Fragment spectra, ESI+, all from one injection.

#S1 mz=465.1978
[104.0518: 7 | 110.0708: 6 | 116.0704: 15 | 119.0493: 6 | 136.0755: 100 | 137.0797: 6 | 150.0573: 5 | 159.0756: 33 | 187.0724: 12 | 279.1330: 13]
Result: Ion C21H29N4O8+, likely [M+H]+ of C21H28N4O8; structure open. Eluted at 113 s.
Peaks: 187.0724: C7H11N2O4+; 159.0756: C6H11N2O3+; 136.0755: C8H10NO+; 119.0493: C8H7O+; 116.0704: C5H10NO2+; 110.0708: C5H8N3+

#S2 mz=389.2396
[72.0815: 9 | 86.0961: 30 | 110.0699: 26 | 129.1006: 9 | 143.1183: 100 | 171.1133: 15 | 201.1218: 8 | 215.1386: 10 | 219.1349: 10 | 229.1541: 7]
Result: Ion C17H33N4O6+, likely [M+H]+ of C17H32N4O6; structure open. Eluted at 117 s.
Peaks: 229.1541: C11H21N2O3+; 219.1349: C9H19N2O4+; 215.1386: C10H19N2O3+; 171.1133: C8H15N2O2+; 143.1183: C7H15N2O+; 86.0961: C5H12N+; 72.0815: C4H10N+

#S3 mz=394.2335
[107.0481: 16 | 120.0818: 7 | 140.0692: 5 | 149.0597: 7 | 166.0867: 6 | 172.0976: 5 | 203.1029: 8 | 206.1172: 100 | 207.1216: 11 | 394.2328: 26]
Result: Ion C20H32N3O5+, likely [M+H]+ of C20H31N3O5; structure open. Eluted at 122 s.
Peaks: 394.2328: C20H32N3O5+ precursor; 206.1172: C12H16NO2+; 203.1029: C8H15N2O4+; 172.0976: C8H14NO3+; 166.0867: C9H12NO2+; 149.0597: C9H9O2+
Possible structures for C20H31N3O5 [M+H]+ (probability): O=C(O)CCC(=O)NCCCCNCCCNC(=O)CCc1ccc(O)cc1 (in silico) 0.23; other 0.77

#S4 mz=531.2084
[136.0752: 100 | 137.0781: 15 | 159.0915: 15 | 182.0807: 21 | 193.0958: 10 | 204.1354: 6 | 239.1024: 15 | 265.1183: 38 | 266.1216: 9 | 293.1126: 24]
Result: Ion C25H31N4O9+, likely [M+H]+ of C25H30N4O9; structure open. Eluted at 124 s.
Peaks: 265.1183: C13H17N2O4+; 239.1024: C11H15N2O4+; 204.1354: C8H18N3O3+; 182.0807: C9H12NO3+; 159.0915: C10H11N2+; 136.0752: C8H10NO+
Possible structures for C25H30N4O9 [M+H]+ (probability): NC(Cc1ccc(O)cc1)C(=O)NC(CCC(=O)O)C(=O)NCC(=O)NC(Cc1ccc(O)cc1)C(=O)O (in silico) 0.21; other 0.79

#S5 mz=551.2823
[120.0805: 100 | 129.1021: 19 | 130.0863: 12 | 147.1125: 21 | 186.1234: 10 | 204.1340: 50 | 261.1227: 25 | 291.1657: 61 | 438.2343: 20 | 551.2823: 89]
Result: Ion C25H39N6O8+, likely [M+H]+ of C25H38N6O8; structure open. Class: Polypeptides. Eluted at 127 s.
Peaks: 551.2823: C25H39N6O8+ precursor; 438.2343: C20H32N5O6+; 291.1657: C11H23N4O5+; 204.1340: C8H18N3O3+; 186.1234: C8H16N3O2+; 147.1125: C6H15N2O2+; 130.0863: C6H12NO2+; 129.1021: C6H13N2O+
Possible structures for C25H38N6O8 [M+H]+ (probability): CC(=O)NC(C)C(=O)NC(Cc1ccccc1)C(=O)NC(CO)C(=O)NCC(=O)NC(CCCCN)C(=O)O (in silico) 0.23; other 0.77

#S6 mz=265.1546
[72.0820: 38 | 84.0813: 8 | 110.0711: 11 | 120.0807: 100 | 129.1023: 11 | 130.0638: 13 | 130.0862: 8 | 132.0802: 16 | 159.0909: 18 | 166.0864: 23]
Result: Ion C14H21N2O3+, likely [M+H]+ of C14H20N2O3; structure open. Class: Carboxylic acids and derivatives. Eluted at 133 s.
Peaks: 166.0864: C9H12NO2+ (C5H9NO lost); 159.0909: C10H11N2+; 132.0802: C9H10N+; 130.0862: C6H12NO2+; 129.1023: C6H13N2O+; 84.0813: C5H10N+; 72.0820: C4H10N+

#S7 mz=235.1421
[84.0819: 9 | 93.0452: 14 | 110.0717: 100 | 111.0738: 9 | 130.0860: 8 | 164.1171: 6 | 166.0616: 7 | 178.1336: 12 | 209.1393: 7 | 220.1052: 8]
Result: No annotation. Eluted at 136 s.

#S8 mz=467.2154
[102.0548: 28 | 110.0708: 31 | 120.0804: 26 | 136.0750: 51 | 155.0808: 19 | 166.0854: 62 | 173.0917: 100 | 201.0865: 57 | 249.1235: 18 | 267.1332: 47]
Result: Ion C21H31N4O8+, likely [M+H]+ of C21H30N4O8; structure open. Class: Polypeptides. Eluted at 137 s.
Peaks: 267.1332: C13H19N2O4+; 249.1235: C13H17N2O3+; 201.0865: C8H13N2O4+; 173.0917: C7H13N2O3+; 155.0808: C7H11N2O2+; 136.0750: C8H10NO+; 110.0708: C5H8N3+; 102.0548: C4H8NO2+
Possible structures for C21H30N4O8 [M+H]+ (probability): CC(N)C(=O)NC(CCC(=O)O)C(=O)NC(C(=O)NC(Cc1ccccc1)C(=O)O)C(C)O 0.22; other 0.78

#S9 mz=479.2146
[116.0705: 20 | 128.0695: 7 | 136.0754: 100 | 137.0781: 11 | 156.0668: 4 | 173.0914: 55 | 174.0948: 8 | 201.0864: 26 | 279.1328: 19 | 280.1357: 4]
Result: Ion C22H31N4O8+, likely [M+H]+ of C22H30N4O8; structure open. Eluted at 140 s.
Peaks: 201.0864: C8H13N2O4+; 173.0914: C7H13N2O3+; 156.0668: C7H10NO3+; 136.0754: C8H10NO+; 116.0705: C5H10NO2+

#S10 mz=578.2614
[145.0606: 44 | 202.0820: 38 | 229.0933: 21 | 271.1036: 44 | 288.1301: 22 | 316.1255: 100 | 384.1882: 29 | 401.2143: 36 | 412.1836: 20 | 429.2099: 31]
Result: Ion C22H40N7O9S+, likely [M+H]+ of C22H39N7O9S; structure open. Class: Polypeptides. Eluted at 147 s.
Peaks: 202.0820: C7H12N3O4+; 145.0606: C5H9N2O3+

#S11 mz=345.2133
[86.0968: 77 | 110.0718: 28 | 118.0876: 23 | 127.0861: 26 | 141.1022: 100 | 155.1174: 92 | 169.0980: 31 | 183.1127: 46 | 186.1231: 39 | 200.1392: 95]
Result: Ion C15H29N4O5+, likely [M+H]+ of C15H28N4O5; structure open. Eluted at 147 s.
Peaks: 200.1392: C9H18N3O2+; 186.1231: C8H16N3O2+; 183.1127: C9H15N2O2+; 169.0980: C8H13N2O2+; 155.1174: C8H15N2O+; 141.1022: C7H13N2O+; 127.0861: C6H11N2O+; 118.0876: C5H12NO2+; 110.0718: C5H8N3+; 86.0968: C5H12N+
Possible structures for C15H28N4O5 [M+H]+ (probability): Asn-Val-Leu, CC(C)CC(NC(=O)C(NC(=O)C(N)CC(N)=O)C(C)C)C(=O)O 0.19; Asn-Val-Ile, CCC(C)C(NC(=O)C(NC(=O)C(N)CC(N)=O)C(C)C)C(=O)O 0.05; other 0.76

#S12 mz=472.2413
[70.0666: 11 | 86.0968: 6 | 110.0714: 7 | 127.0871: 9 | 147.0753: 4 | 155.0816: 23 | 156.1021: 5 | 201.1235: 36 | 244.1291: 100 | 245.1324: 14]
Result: Composition C20H34N5O8+; not identified further. Class: Polypeptides. Eluted at 150 s.
Peaks: 244.1291: C10H18N3O4+; 201.1235: C9H17N2O3+; 156.1021: C8H14NO2+; 155.0816: C7H11N2O2+; 127.0871: C6H11N2O+; 110.0714: C5H8N3+; 86.0968: C5H12N+; 70.0666: C4H8N+

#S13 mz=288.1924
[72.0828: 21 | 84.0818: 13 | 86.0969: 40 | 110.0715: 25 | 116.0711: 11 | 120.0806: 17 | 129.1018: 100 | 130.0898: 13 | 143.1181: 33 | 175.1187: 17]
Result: Ion C13H26N3O4+, likely [M+H]+ of C13H25N3O4; structure open. Eluted at 150 s.
Peaks: 143.1181: C7H15N2O+; 129.1018: C6H13N2O+; 116.0711: C5H10NO2+; 110.0715: C5H8N3+; 86.0969: C5H12N+; 84.0818: C5H10N+
Possible structures for C13H25N3O4 [M+H]+ (probability): Gly-Ile-Val, CCC(C)C(NC(=O)CN)C(=O)NC(C(=O)O)C(C)C 0.07; Gly-Val-Ile, CCC(C)C(NC(=O)C(NC(=O)CN)C(C)C)C(=O)O 0.06; other 0.87

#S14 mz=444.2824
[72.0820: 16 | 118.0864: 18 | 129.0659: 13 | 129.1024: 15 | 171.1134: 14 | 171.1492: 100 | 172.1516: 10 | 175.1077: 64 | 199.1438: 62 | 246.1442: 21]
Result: Ion C20H38N5O6+, likely [M+H]+ of C20H37N5O6; structure open. Class: Polypeptides. Eluted at 152 s.
Peaks: 246.1442: C10H20N3O4+; 199.1438: C10H19N2O2+; 175.1077: C7H15N2O3+; 171.1492: C9H19N2O+; 171.1134: C8H15N2O2+; 129.1024: C6H13N2O+; 129.0659: C5H9N2O2+; 118.0864: C5H12NO2+; 72.0820: C4H10N+
Possible structures for C20H37N5O6 [M+H]+ (probability): CC(NC(=O)C(NC(=O)C(N)C(C)C)C(C)C)C(=O)NCC(=O)NC(C(=O)O)C(C)C (in silico) 0.21; other 0.79

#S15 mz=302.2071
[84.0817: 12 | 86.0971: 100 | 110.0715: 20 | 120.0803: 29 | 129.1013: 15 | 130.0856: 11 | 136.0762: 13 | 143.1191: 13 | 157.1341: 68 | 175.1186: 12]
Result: Ion C14H28N3O4+, likely [M+H]+ of C14H27N3O4; structure open. Eluted at 155 s.
Peaks: 157.1341: C8H17N2O+; 143.1191: C7H15N2O+; 136.0762: C8H10NO+; 130.0856: C6H12NO2+; 129.1013: C6H13N2O+; 110.0715: C5H8N3+; 86.0971: C5H12N+; 84.0817: C5H10N+
Possible structures for C14H27N3O4 [M+H]+ (probability): Ala-Ile-Val, CCC(C)C(NC(=O)C(C)N)C(=O)NC(C(=O)O)C(C)C 0.10; Ala-Leu-Val, CC(C)CC(NC(=O)C(C)N)C(=O)NC(C(=O)O)C(C)C 0.05; other 0.85

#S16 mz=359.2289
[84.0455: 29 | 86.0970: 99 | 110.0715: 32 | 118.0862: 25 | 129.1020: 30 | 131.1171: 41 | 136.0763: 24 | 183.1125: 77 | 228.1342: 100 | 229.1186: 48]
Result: Ion C16H31N4O5+, likely [M+H]+ of C16H30N4O5; structure open. Class: Carboxylic acids and derivatives. Eluted at 155 s.
Peaks: 229.1186: C10H17N2O4+; 228.1342: C10H18N3O3+; 183.1125: C9H15N2O2+; 136.0763: C8H10NO+; 131.1171: C6H15N2O+; 129.1020: C6H13N2O+; 118.0862: C5H12NO2+; 110.0715: C5H8N3+; 86.0970: C5H12N+; 84.0455: C4H6NO+
Possible structures for C16H30N4O5 [M+H]+ (probability): Ile-Gln-Val, CCC(C)C(N)C(=O)NC(CCC(N)=O)C(=O)NC(C(=O)O)C(C)C 0.18; Leu-Gln-Val, CC(C)CC(N)C(=O)NC(CCC(N)=O)C(=O)NC(C(=O)O)C(C)C 0.09; other 0.73

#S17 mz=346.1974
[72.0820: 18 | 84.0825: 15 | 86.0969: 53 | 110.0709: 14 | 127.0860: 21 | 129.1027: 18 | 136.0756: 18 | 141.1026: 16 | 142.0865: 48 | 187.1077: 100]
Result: Ion C15H28N3O6+, likely [M+H]+ of C15H27N3O6; structure open. Eluted at 155 s.
Peaks: 187.1077: C8H15N2O3+; 142.0865: C7H12NO2+; 141.1026: C7H13N2O+; 136.0756: C8H10NO+; 129.1027: C6H13N2O+; 127.0860: C6H11N2O+; 110.0709: C5H8N3+; 86.0969: C5H12N+; 84.0825: C5H10N+; 72.0820: C4H10N+

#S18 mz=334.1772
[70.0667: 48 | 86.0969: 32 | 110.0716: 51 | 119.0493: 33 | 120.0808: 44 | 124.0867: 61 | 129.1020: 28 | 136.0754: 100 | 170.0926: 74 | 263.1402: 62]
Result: Ion C17H24N3O4+, likely [M+H]+ of C17H23N3O4; structure open. Eluted at 157 s.
Peaks: 263.1402: C14H19N2O3+ (C3H5NO lost); 170.0926: C7H12N3O2+; 136.0754: C8H10NO+; 129.1020: C6H13N2O+; 124.0867: C6H10N3+; 119.0493: C8H7O+; 110.0716: C5H8N3+; 86.0969: C5H12N+; 70.0667: C4H8N+
Possible structures for C17H23N3O4 [M+H]+ (probability): Ala-Pro-Phe, CC(N)C(=O)N1CCCC1C(=O)NC(Cc1ccccc1)C(=O)O 0.11; Ala-Phe-Pro, CC(N)C(=O)NC(Cc1ccccc1)C(=O)N1CCCC1C(=O)O 0.05; other 0.84

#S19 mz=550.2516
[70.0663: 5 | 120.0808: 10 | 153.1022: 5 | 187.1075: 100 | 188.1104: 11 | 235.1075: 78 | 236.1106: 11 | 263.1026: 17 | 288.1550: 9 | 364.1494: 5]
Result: Ion C25H36N5O9+, likely [M+H]+ of C25H35N5O9; structure open. Eluted at 159 s.
Peaks: 288.1550: C12H22N3O5+; 263.1026: C13H15N2O4+; 235.1075: C12H15N2O3+; 187.1075: C8H15N2O3+; 153.1022: C8H13N2O+; 70.0663: C4H8N+
Possible structures for C25H35N5O9 [M+H]+ (probability): CC(NC(=O)C1CCCN1C(=O)C(NC(=O)C(Cc1ccccc1)NC(=O)C(N)CC(=O)O)C(C)O)C(=O)O (in silico) 0.21; other 0.79

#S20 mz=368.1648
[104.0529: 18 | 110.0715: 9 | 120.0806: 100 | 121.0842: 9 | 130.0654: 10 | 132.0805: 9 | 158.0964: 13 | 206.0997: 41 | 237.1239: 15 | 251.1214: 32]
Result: Ion C17H26N3O4S+, likely [M+H]+ of C17H25N3O4S; structure open. Eluted at 161 s.
Peaks: 251.1214: C13H19N2OS+; 237.1239: C12H17N2O3+; 206.0997: C12H16NS+; 158.0964: C11H12N+; 132.0805: C9H10N+; 130.0654: C9H8N+; 110.0715: C5H8N3+; 104.0529: C4H10NS+
Possible structures for C17H25N3O4S [M+H]+ (probability): Met-Phe-Ala, CSCCC(N)C(=O)NC(Cc1ccccc1)C(=O)NC(C)C(=O)O 0.47; other 0.53

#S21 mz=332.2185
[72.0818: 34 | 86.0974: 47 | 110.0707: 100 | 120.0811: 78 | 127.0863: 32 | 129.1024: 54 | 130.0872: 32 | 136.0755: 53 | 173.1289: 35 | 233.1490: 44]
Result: Ion C15H30N3O5+, likely [M+H]+ of C15H29N3O5; structure open. Eluted at 165 s.
Peaks: 233.1490: C10H21N2O4+ (C5H9NO lost); 173.1289: C8H17N2O2+; 136.0755: C8H10NO+; 130.0872: C6H12NO2+; 129.1024: C6H13N2O+; 127.0863: C6H11N2O+; 110.0707: C5H8N3+; 86.0974: C5H12N+; 72.0818: C4H10N+

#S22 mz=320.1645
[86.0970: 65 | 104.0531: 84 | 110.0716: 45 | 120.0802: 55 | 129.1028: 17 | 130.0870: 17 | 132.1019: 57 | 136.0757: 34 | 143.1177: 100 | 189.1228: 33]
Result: Ion C13H26N3O4S+, likely [M+H]+ of C13H25N3O4S; structure open. Class: Carboxylic acids and derivatives. Eluted at 168 s.
Peaks: 189.1228: C8H17N2O3+; 143.1177: C7H15N2O+; 136.0757: C8H10NO+; 132.1019: C6H14NO2+; 130.0870: C6H12NO2+; 129.1028: C6H13N2O+; 110.0716: C5H8N3+; 104.0531: C4H10NS+; 86.0970: C5H12N+

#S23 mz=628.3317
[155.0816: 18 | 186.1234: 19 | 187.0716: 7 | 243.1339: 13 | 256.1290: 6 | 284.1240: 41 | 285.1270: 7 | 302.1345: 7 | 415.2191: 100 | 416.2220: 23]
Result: Ion C27H46N7O10+, likely [M+H]+ of C27H45N7O10; structure open. Eluted at 176 s.
Peaks: 186.1234: C8H16N3O2+; 155.0816: C7H11N2O2+
Possible structures for C27H45N7O10 [M+H]+ (probability): CCC(C)C(NC(=O)C(CCC(=O)O)NC(=O)CNC(=O)C1CCCN1C(=O)C(NC(=O)C(N)CC(N)=O)C(C)C)C(=O)O (in silico) 0.08; CC(C)CC(NC(=O)C(CCC(=O)O)NC(=O)CNC(=O)C1CCCN1C(=O)C(NC(=O)C(N)CC(N)=O)C(C)C)C(=O)O (in silico) 0.03; other 0.89

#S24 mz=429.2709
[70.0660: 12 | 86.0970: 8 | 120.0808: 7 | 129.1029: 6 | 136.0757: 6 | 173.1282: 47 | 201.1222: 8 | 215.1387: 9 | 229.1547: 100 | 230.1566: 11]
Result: Ion C20H37N4O6+, likely [M+H]+ of C20H36N4O6; structure open. Eluted at 176 s.
Peaks: 229.1547: C11H21N2O3+; 215.1387: C10H19N2O3+; 201.1222: C9H17N2O3+; 173.1282: C8H17N2O2+; 136.0757: C8H10NO+; 129.1029: C6H13N2O+; 86.0970: C5H12N+; 70.0660: C4H8N+
Possible structures for C20H36N4O6 [M+H]+ (probability): CCC(C)C(NC(=O)C1CCCN1C(=O)C(NC(=O)C(N)C(C)O)C(C)C)C(=O)O (in silico) 0.07; CC(C)CC(NC(=O)C1CCCN1C(=O)C(NC(=O)C(N)C(C)O)C(C)C)C(=O)O (in silico) 0.06; other 0.87

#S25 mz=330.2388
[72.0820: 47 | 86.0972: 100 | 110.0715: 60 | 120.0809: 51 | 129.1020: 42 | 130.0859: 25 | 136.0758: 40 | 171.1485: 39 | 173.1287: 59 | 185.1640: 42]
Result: Ion C16H32N3O4+, likely [M+H]+ of C16H31N3O4; structure open. Eluted at 177 s.
Peaks: 185.1640: C10H21N2O+; 173.1287: C8H17N2O2+; 171.1485: C9H19N2O+; 136.0758: C8H10NO+; 130.0859: C6H12NO2+; 129.1020: C6H13N2O+; 110.0715: C5H8N3+; 86.0972: C5H12N+; 72.0820: C4H10N+
Possible structures for C16H31N3O4 [M+H]+ (probability): Val-Val-Ile, CCC(C)C(NC(=O)C(NC(=O)C(N)C(C)C)C(C)C)C(=O)O 0.30; Val-Val-Leu, CC(C)CC(NC(=O)C(NC(=O)C(N)C(C)C)C(C)C)C(=O)O 0.09; other 0.61

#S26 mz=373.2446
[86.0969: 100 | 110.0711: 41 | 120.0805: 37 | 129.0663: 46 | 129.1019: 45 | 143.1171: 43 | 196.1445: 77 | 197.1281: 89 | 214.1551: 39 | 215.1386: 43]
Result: Ion C17H33N4O5+, likely [M+H]+ of C17H32N4O5; structure open. Eluted at 177 s.
Peaks: 215.1386: C10H19N2O3+; 214.1551: C10H20N3O2+; 197.1281: C10H17N2O2+; 196.1445: C10H18N3O+; 143.1171: C7H15N2O+; 129.1019: C6H13N2O+; 129.0663: C5H9N2O2+; 110.0711: C5H8N3+; 86.0969: C5H12N+

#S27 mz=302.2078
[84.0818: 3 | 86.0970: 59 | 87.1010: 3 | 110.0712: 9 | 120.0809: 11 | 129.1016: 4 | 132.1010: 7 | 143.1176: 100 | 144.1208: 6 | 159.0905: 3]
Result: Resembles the [M+H]+ spectrum of ValylIsoleucine (CCC(C)C(NC(=O)C(N)C(C)C)C(=O)O, m/z 231.1703); the precursor differs by +C3H5NO. Ion C14H28N3O4+, neutral C14H27N3O4. The formula is firmer than the structure. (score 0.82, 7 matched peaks). Eluted at 184 s.
Peaks: 143.1176: C7H15N2O+; 132.1010: C6H14NO2+; 129.1016: C6H13N2O+; 86.0970: C5H12N+; 84.0818: C5H10N+

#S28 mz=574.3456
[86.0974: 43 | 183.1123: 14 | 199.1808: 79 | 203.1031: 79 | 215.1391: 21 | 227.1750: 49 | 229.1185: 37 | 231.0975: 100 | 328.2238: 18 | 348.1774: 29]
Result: Ion C26H48N5O9+, likely [M+H]+ of C26H47N5O9; structure open. Eluted at 188 s.
Peaks: 348.1774: C14H26N3O7+; 328.2238: C16H30N3O4+; 231.0975: C9H15N2O5+; 229.1185: C10H17N2O4+; 227.1750: C12H23N2O2+; 215.1391: C10H19N2O3+; 203.1031: C8H15N2O4+; 199.1808: C11H23N2O+; 183.1123: C9H15N2O2+; 86.0974: C5H12N+

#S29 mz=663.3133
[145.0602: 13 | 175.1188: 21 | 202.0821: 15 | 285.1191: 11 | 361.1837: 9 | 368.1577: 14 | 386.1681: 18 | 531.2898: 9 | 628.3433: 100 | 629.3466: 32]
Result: Unassigned. Eluted at 191 s.

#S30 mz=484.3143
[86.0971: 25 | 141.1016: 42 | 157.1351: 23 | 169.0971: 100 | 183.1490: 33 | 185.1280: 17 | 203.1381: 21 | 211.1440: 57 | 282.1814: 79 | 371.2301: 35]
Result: Ion C23H42N5O6+, likely [M+H]+ of C23H41N5O6; structure open. Class: Polypeptides. Eluted at 195 s.
Peaks: 371.2301: C17H31N4O5+; 282.1814: C14H24N3O3+; 211.1440: C11H19N2O2+; 185.1280: C9H17N2O2+; 183.1490: C10H19N2O+; 169.0971: C8H13N2O2+; 157.1351: C8H17N2O+; 86.0971: C5H12N+

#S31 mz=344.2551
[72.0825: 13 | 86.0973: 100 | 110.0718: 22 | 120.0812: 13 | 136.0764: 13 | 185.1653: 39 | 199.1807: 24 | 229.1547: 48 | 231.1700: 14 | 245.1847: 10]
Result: Ion C17H34N3O4+, likely [M+H]+ of C17H33N3O4; structure open. Eluted at 195 s.
Peaks: 245.1847: C12H25N2O3+ (C5H9NO lost); 231.1700: C11H23N2O3+; 229.1547: C11H21N2O3+; 199.1807: C11H23N2O+; 185.1653: C10H21N2O+; 136.0764: C8H10NO+; 110.0718: C5H8N3+; 86.0973: C5H12N+

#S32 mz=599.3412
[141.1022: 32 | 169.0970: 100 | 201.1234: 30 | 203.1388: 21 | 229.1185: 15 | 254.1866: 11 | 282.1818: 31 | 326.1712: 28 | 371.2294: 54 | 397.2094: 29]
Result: Ion C27H47N6O9+, likely [M+H]+ of C27H46N6O9; structure open. Eluted at 202 s.
Peaks: 397.2094: C18H29N4O6+; 326.1712: C15H24N3O5+; 282.1818: C14H24N3O3+; 254.1866: C13H24N3O2+; 203.1388: C9H19N2O3+; 201.1234: C9H17N2O3+; 169.0970: C8H13N2O2+; 141.1022: C7H13N2O+

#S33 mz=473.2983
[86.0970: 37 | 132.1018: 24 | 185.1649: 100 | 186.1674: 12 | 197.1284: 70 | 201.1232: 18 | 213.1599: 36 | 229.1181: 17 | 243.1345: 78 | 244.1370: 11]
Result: Ion C22H41N4O7+, likely [M+H]+ of C22H40N4O7; structure open. Eluted at 204 s.
Peaks: 243.1345: C11H19N2O4+; 229.1181: C10H17N2O4+; 213.1599: C11H21N2O2+; 201.1232: C9H17N2O3+; 197.1284: C10H17N2O2+; 185.1649: C10H21N2O+; 132.1018: C6H14NO2+; 86.0970: C5H12N+

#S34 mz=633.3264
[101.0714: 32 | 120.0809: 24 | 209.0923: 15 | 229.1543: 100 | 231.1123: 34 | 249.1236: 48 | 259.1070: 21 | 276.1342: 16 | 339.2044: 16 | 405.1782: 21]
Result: Ion C30H45N6O9+, likely [M+H]+ of C30H44N6O9; structure open. Eluted at 207 s.
Peaks: 405.1782: C19H25N4O6+; 276.1342: C14H18N3O3+; 249.1236: C13H17N2O3+; 231.1123: C13H15N2O2+; 229.1543: C11H21N2O3+; 209.0923: C10H13N2O3+; 101.0714: C4H9N2O+

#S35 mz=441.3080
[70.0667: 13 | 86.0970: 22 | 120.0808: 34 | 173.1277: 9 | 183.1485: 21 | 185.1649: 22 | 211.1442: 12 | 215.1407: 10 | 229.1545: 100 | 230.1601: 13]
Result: Ion C22H41N4O5+, likely [M+H]+ of C22H40N4O5; structure open. Eluted at 214 s.
Peaks: 229.1545: C11H21N2O3+; 215.1407: C10H19N2O3+; 211.1442: C11H19N2O2+; 185.1649: C10H21N2O+; 183.1485: C10H19N2O+; 173.1277: C8H17N2O2+; 86.0970: C5H12N+; 70.0667: C4H8N+

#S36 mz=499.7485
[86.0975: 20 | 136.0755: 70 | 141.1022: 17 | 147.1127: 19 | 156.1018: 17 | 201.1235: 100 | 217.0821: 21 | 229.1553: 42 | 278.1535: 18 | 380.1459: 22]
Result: Unknown. Eluted at 225 s.

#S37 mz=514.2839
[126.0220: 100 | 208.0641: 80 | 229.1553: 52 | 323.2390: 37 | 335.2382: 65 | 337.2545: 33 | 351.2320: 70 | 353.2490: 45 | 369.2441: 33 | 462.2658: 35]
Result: Composition C26H44NO7S+; not identified further. Class: Steroids and steroid derivatives. Eluted at 227 s.
Peaks: 351.2320: C24H31O2+; 208.0641: C7H14NO4S+; 126.0220: C2H8NO3S+

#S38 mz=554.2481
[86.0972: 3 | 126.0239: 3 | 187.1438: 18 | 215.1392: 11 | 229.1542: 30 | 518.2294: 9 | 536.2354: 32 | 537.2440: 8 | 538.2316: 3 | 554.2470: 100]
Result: Best formula C26H32FN9O2S as [M+H]+; not identified further. Eluted at 238 s.
Peaks: 554.2470: C26H33FN9O2S+ precursor; 536.2354: C26H31FN9OS+ (H2O lost); 518.2294: C26H29FN9S+ (2 H2O lost); 187.1438: C9H19N2O2+; 86.0972: C5H12N+

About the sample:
Organism: Mus musculus
Instrument: impact
Preparation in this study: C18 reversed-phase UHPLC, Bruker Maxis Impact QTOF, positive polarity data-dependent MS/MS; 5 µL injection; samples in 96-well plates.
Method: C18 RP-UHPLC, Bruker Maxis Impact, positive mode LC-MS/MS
Keywords: GNPS, Metabolomics, mus musculus
